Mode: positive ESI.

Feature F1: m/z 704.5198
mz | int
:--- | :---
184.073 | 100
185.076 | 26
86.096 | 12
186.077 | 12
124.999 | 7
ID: phosphatidylcholine; PC 30:1; C38H74NO8P; [M+H]+. Only the total of carbons and double bonds is known. RT 16.2 min.
Annotated peaks: 86.096 C5H12N+; 124.999 C2H6O4P+; 184.073 C5H15NO4P+

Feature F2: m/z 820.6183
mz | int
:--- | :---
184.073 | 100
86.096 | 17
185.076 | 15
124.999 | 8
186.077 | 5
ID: Lipid: PC O-40:6 (C48H86NO7P, [M+H]+). RT 16.0 min.
Annotated peaks: 86.096 C5H12N+; 124.999 C2H6O4P+; 184.073 C5H15NO4P+

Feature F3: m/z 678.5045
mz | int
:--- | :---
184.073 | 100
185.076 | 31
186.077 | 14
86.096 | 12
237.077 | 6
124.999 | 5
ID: PC 28:0, C36H72NO8P, [M+H]+; phosphatidylcholine by its class-specific fragments. Only the total of carbons and double bonds is known. RT 16.0 min.
Annotated peaks: 86.096 C5H12N+; 124.999 C2H6O4P+; 184.073 C5H15NO4P+

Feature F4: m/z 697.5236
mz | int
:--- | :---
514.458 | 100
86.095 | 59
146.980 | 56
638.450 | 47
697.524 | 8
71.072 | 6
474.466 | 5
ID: [M+Na]+ of SM 32:1;O2, C37H75N2O6P. Estimated probability 0.98. RT 15.8 min.
Annotated peaks: 86.095 C5H12N+; 146.980 C2H5NaO4P+; 514.458 C34H60NO2+; 697.524 precursor

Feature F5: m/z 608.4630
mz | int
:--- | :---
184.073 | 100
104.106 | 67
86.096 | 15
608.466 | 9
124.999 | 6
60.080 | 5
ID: lysophosphatidylcholine; LPC 24:0; C32H66NO7P; [M+H]+. RT 16.0 min.
Annotated peaks: 60.080 C3H10N+; 86.096 C5H12N+; 104.106 C5H14NO+; 124.999 C2H6O4P+; 184.073 C5H15NO4P+; 608.466 precursor

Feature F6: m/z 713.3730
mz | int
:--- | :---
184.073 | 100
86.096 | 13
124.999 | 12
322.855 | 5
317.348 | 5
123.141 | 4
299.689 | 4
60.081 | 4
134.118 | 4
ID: No annotation. RT 16.0 min.

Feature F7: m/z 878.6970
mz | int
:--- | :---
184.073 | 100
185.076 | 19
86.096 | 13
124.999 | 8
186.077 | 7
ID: Lipid: PC O-44:5 (C52H96NO7P, [M+H]+). Only the total of carbons and double bonds is known. RT 15.9 min.
Annotated peaks: 86.096 C5H12N+; 124.999 C2H6O4P+; 184.073 C5H15NO4P+

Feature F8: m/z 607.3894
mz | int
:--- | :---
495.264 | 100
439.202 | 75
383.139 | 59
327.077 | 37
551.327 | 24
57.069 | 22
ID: Likely formula C38H55O4P ([M+H]+, ion C38H56O4P+). Likely class: Organic phosphoric acids and derivatives. Estimated probability 0.97. RT 16.2 min.
Annotated peaks: 57.069 C4H9+; 327.077 C18H16O4P+; 439.202 C26H32O4P+; 495.264 C30H40O4P+
Candidates for C38H55O4P [M+H]+, with the chance of each: CC(C)(C)c1ccc(OP(=O)(Oc2ccc(C(C)(C)C)cc2C(C)(C)C)Oc2ccc(C(C)(C)C)cc2C(C)(C)C)cc1 (in silico): 0.15; (2-tert-butylphenyl) bis(2,4-ditert-butylphenyl) phosphate, CC(C)(C)c1ccc(OP(=O)(Oc2ccccc2C(C)(C)C)Oc2ccc(C(C)(C)C)cc2C(C)(C)C)c(C(C)(C)C)c1: 0.14; not listed: 0.71

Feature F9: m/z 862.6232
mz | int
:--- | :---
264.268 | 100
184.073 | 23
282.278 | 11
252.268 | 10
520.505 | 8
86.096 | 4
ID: Likely formula C46H87NO13 ([M+H]+, ion C46H88NO13+). Likely class: Sphingolipids. Estimated probability 1.00. RT 16.2 min.
Annotated peaks: 86.096 C5H12N+; 184.073 C9H12O4+•; 264.268 C18H34N+; 520.505 C34H66NO2+

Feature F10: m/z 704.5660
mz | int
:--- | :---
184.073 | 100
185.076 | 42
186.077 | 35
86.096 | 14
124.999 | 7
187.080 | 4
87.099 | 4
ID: Not annotated. RT 16.1 min.

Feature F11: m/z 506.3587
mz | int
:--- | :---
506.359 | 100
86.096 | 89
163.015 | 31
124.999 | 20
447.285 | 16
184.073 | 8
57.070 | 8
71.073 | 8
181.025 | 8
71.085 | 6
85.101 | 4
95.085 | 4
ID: Composition C26H53NO6P+; not identified further. Likely class: Glycerophospholipids. Estimated probability 1.00. RT 15.9 min.
Annotated peaks: 57.070 C4H9+; 71.085 C5H11+; 85.101 C6H13+; 86.096 C5H12N+; 95.085 C7H11+; 124.999 C2H6O4P+; 163.015 C5H8O4P+; 181.025 C5H10O5P+; 184.073 C5H15NO4P+; 447.285 C23H44O6P+; 506.359 precursor

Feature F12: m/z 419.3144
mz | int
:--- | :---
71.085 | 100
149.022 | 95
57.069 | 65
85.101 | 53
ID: Precursor ion composition C26H43O4+; no structure assigned. RT 16.2 min.
Annotated peaks: 57.069 C4H9+; 71.085 C5H11+; 85.101 C6H13+; 149.022 C8H5O3+

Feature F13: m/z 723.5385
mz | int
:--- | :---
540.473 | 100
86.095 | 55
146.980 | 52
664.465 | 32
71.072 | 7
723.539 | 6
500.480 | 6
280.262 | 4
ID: [M+Na]+ of SM 34:2;O2, C39H77N2O6P. Estimated probability 0.98. RT 16.1 min.
Annotated peaks: 86.095 C5H12N+; 146.980 C2H5NaO4P+; 280.262 C18H34NO+; 500.480 C34H62NO+; 540.473 C36H62NO2+; 664.465 C36H68NNaO6P+; 723.539 precursor

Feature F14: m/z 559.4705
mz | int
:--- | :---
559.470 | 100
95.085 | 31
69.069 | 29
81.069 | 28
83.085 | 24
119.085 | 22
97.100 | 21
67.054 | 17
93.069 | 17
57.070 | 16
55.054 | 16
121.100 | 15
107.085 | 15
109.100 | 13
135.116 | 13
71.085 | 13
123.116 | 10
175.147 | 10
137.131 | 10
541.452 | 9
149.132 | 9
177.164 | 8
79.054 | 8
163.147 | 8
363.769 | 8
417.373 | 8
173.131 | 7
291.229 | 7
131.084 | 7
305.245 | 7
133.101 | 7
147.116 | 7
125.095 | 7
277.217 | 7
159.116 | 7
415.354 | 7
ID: Formula C36H62O4 ([M+H]+), rings plus double bonds: 6. No structure assigned. RT 16.2 min.
Annotated peaks: 55.054 C4H7+; 57.070 C4H9+; 67.054 C5H7+; 69.069 C5H9+; 71.085 C5H11+; 79.054 C6H7+; 81.069 C6H9+; 83.085 C6H11+; 93.069 C7H9+; 95.085 C7H11+; 97.100 C7H13+; 107.085 C8H11+; 109.100 C8H13+; 119.085 C9H11+; 121.100 C9H13+; 123.116 C9H15+; 125.095 C8H13O+; 131.084 C10H11+; 133.101 C10H13+; 135.116 C10H15+; 137.131 C10H17+; 147.116 C11H15+; 149.132 C11H17+; 159.116 C12H15+; 163.147 C12H19+; 173.131 C13H17+; 175.147 C13H19+; 291.229 C19H31O2+; 305.245 C20H33O2+; 415.354 C28H47O2+; 559.470 precursor

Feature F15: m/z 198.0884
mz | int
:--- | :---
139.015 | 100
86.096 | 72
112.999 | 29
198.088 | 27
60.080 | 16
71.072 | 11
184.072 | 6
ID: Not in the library, but it fragments like Phosphocholine (C[N+](C)(C)CCOP(=O)([O-])O) offset by +14.0157 = +CH2. Likely C6H16NO4P, observed as [M+H]+. Suggests one more CH2 (methylated form or homolog). The link is tentative. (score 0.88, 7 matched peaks). RT 16.1 min.
Annotated peaks: 60.080 C3H10N+; 86.096 C5H12N+; 112.999 CH6O4P+; 139.015 C3H8O4P+; 198.088 precursor

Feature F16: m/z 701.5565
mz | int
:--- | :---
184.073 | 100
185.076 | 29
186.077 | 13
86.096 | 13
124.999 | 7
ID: sphingomyelin; SM 34:2;O2; C39H77N2O6P; [M+H]+. Only the total of carbons and double bonds is known. RT 16.1 min.
Annotated peaks: 86.096 C5H12N+; 124.999 C2H6O4P+; 184.073 C5H15NO4P+

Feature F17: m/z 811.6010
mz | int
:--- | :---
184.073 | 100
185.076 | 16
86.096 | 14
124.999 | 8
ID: Unassigned. RT 16.2 min.

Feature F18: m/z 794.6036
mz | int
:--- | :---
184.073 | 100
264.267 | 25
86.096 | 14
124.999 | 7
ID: ether phosphatidylcholine; PC O-38:5; C46H84NO7P; [M+H]+. Sum composition; the individual chains are not resolved. RT 16.2 min.
Annotated peaks: 86.096 C5H12N+; 124.999 C2H6O4P+; 184.073 C5H15NO4P+; 264.267 C18H34N+

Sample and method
Organism or sample type: Homo sapiens
Mass spectrometer: Orbitrap Fusion Lumos
Method: C18 HSS T3, positive mode
Material: plasma (NIST SRM 1950)
Extract: cold ethanol protein precipitation
Data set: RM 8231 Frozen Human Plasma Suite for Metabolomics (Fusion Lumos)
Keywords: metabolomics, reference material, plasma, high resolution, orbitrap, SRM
